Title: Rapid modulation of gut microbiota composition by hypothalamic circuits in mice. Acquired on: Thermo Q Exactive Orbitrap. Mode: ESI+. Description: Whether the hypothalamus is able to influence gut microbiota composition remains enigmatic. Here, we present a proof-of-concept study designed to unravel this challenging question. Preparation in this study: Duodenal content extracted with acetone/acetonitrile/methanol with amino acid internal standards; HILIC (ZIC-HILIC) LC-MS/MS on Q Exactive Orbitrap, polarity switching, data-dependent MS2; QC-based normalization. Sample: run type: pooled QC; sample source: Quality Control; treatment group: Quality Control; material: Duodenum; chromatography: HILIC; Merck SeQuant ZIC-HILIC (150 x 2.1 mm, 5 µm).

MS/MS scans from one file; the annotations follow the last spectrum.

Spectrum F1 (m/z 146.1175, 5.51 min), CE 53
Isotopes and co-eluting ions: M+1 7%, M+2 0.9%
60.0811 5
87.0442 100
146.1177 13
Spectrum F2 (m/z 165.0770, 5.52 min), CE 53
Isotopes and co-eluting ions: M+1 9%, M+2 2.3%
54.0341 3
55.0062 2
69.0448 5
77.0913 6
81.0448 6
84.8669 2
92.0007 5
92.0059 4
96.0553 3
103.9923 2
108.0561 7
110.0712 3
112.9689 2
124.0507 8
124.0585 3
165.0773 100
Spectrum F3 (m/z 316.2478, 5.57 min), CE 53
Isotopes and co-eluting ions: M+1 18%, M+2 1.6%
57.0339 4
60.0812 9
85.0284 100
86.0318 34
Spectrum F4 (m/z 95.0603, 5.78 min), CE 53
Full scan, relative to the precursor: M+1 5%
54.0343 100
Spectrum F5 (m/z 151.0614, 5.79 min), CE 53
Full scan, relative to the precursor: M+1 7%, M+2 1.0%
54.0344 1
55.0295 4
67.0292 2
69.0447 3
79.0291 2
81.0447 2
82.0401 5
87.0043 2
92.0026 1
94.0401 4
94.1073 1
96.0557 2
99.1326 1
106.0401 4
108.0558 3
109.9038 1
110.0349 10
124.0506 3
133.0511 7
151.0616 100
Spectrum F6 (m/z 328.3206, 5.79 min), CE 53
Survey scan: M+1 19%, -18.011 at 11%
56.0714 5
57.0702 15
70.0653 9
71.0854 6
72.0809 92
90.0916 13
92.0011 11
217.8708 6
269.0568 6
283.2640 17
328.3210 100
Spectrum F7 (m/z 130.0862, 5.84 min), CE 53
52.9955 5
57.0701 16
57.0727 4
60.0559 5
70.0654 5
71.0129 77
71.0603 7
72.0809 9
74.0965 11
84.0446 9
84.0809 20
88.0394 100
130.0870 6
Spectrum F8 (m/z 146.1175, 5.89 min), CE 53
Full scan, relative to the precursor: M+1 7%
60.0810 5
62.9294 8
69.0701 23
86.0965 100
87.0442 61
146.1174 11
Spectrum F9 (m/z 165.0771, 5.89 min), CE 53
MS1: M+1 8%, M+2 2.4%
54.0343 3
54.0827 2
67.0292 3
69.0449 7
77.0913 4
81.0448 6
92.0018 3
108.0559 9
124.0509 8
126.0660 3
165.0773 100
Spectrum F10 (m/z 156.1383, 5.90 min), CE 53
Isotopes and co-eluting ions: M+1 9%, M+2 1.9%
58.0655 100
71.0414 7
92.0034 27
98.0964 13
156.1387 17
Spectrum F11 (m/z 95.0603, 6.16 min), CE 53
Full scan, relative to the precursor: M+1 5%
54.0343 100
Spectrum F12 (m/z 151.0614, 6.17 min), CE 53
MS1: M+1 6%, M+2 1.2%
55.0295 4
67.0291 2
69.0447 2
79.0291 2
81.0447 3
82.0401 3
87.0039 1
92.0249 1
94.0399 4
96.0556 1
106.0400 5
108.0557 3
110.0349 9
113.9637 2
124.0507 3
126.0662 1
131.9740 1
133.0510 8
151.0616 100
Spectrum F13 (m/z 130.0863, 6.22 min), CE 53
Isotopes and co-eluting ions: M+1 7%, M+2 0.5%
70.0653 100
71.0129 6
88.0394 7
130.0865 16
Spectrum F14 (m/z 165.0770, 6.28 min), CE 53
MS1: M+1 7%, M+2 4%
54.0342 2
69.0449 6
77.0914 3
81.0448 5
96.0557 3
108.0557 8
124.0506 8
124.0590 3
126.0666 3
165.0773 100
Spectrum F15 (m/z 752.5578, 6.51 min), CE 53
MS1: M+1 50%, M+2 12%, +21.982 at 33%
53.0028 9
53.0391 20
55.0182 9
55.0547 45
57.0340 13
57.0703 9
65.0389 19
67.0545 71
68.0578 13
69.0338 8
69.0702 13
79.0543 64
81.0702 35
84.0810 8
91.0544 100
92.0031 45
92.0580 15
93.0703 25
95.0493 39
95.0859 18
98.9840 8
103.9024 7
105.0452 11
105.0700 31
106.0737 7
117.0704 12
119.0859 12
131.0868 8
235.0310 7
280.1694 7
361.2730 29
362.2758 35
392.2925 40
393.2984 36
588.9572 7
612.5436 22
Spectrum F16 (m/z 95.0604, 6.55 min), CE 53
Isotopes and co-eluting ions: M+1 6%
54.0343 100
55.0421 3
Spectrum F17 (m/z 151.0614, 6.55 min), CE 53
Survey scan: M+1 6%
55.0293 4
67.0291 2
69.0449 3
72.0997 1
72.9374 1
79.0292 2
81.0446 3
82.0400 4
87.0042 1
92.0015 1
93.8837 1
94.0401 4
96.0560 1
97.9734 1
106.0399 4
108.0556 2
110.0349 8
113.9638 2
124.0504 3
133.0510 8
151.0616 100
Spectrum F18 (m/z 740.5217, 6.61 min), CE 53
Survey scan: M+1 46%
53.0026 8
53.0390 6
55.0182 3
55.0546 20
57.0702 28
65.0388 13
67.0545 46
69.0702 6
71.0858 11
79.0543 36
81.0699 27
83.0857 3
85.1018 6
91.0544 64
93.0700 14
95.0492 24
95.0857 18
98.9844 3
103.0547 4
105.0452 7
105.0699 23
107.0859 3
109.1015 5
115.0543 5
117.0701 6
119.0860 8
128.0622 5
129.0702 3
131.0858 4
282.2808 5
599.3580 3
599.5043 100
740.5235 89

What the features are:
F1 (146.1175): Ion formula C7H16NO2+; adduct and structure open.
Ranked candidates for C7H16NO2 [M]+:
- Deoxycarnitine, C[N+](C)(C)CCCC(=O)O: 33%
- Acetylcholine, CC(=O)OCC[N+](C)(C)C: 16%
- other: 51%
F2 (165.0770): Ion formula C7H9N4O+; adduct and structure open. Class: Imidazopyrimidines.
F3 (316.2478): Ion formula C17H34NO4+; adduct and structure open. Class: Fatty Acyls.
F4 (95.0603): Ion formula C5H7N2+; adduct and structure open.
F5 (151.0614): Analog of Hypoxanthine (O=c1[nH]cnc2[nH]cnc12); mass difference +14.0157, +CH2. Formula C6H6N4O, [M+H]+. Treat the relationship as a lead only.
F6 (328.3206): Ion C20H42NO2+, likely [M+H]+ of C20H41NO2; structure open. Class: Fatty Acyls. (p = 0.97).
Ranked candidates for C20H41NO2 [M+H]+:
- 2-(dimethylamino)ethyl hexadecanoate, CCCCCCCCCCCCCCCC(=O)OCCN(C)C: 16%
- 1-(dimethylamino)ethyl hexadecanoate, CCCCCCCCCCCCCCCC(=O)OC(C)N(C)C: 9%
- other: 75%
F7 (130.0862): Ion formula C6H12NO2+; adduct and structure open. May be an in-source fragment. (p = 1.00)
F8 (146.1175): Ion formula C7H16NO2+; adduct and structure open. Class: Carboxylic acids and derivatives.
F9 (165.0771): Ion formula C7H9N4O+; adduct and structure open. Class: Imidazopyrimidines. (p = 1.00)
F10 (156.1383): Ion formula C9H18NO+; adduct and structure open. (p = 1.00)
F11 (95.0603): Ion formula C5H7N2+; adduct and structure open. May be an in-source fragment. (p = 1.00)
F12 (151.0614): Level 3: related to the [M+H]+ ion of Hypoxanthine, O=c1[nH]cnc2[nH]cnc12, with +CH2 (+14.0157 Da). Formula C6H6N4O, [M+H]+. The scaffold is a hypothesis.
F13 (130.0863): Ion C6H12NO2+, likely [M+H]+ of C6H11NO2; structure open. (p = 0.97).
Ranked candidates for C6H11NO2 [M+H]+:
- 3-iminohexanoic acid, CCCC(=N)CC(=O)O: 5%
- O=C(O)CC1CCCN1: 5%
- other: 90%
F14 (165.0770): Ion formula C7H9N4O+; adduct and structure open. Class: Imidazopyrimidines.
F15 (752.5578): Ion formula C43H79NO7P+; adduct and structure open. Class: Glycerophospholipids. (p = 0.97)
F16 (95.0604): Ion formula C5H7N2+; adduct and structure open.
F17 (151.0614): Ion formula C6H7N4O+; adduct and structure open. Class: Imidazopyrimidines.
F18 (740.5217): PE 36:4, C41H74NO8P, [M+H]+; phosphatidylethanolamine by its class-specific fragments. Only the total of carbons and double bonds is known.
